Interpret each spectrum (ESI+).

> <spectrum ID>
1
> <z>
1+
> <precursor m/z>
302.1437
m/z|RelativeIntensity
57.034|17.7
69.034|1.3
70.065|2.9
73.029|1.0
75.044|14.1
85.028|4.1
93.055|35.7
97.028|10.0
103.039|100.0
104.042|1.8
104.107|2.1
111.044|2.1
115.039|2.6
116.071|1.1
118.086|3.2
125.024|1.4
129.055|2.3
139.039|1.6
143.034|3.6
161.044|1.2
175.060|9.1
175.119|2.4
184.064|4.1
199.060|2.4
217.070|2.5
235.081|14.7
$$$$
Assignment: Ion C10H24NO9+, likely [M+NH4]+ of C10H20O9; structure open. (p = 0.99). Elutes at 0.3 min.
Assigned peaks: 235.081 C9H15O7+ (loss of CH9NO2); 175.060 C7H11O5+; 103.039 C4H7O3+; 97.028 C5H5O2+; 93.055 C3H9O3+; 85.028 C4H5O2+; 75.044 C3H7O2+; 57.034 C3H5O+

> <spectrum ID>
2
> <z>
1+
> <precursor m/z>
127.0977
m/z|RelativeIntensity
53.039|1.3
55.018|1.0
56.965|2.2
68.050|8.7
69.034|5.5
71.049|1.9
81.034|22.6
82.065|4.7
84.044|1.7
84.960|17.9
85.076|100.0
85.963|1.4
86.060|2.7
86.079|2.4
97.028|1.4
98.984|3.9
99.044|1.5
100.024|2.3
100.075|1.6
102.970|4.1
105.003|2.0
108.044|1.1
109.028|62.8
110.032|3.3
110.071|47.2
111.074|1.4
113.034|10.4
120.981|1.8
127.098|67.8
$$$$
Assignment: Ion C5H11N4+, likely [M+H]+ of C5H10N4; structure open. (p = 0.99). Elutes at 0.3 min.
Assigned peaks: 127.098 precursor; 110.071 C5H8N3+ (loss of NH3); 85.076 C4H9N2+ (loss of CH2N2); 68.050 C4H6N+ (loss of CH5N3)

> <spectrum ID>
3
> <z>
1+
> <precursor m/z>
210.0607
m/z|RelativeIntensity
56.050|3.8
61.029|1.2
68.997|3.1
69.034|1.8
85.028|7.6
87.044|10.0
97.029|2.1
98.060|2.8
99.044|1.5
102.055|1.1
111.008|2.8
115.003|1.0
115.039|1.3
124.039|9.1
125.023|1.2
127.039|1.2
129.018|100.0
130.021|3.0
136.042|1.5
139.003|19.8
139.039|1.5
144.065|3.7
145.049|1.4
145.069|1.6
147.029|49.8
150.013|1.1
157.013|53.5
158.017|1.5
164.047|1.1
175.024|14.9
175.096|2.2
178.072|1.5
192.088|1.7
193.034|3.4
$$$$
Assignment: [M+NH4]+, C6H8O7, O=C(O)CC(O)(CC(=O)O)C(=O)O, Citric acid [level 2]. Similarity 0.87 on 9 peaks. Elutes at 0.4 min.
Assigned peaks: 193.034 C6H9O7+ (loss of NH3); 175.024 C6H7O6+ (loss of H2O + NH3); 157.013 C6H5O5+ (loss of 2 H2O + NH3); 147.029 C5H7O5+ (loss of CH5NO2); 129.018 C5H5O4+ (loss of CH7NO3); 115.003 C4H3O4+ (loss of C2H9NO3); 111.008 C5H3O3+ (loss of CH9NO4); 68.997 C3HO2+

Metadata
Source given for the study: environmental samples
Instrument: Q Exactive
Preparation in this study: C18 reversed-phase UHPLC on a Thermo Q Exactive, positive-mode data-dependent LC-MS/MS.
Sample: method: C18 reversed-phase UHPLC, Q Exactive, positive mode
Title: EMP 500 Metabolomics
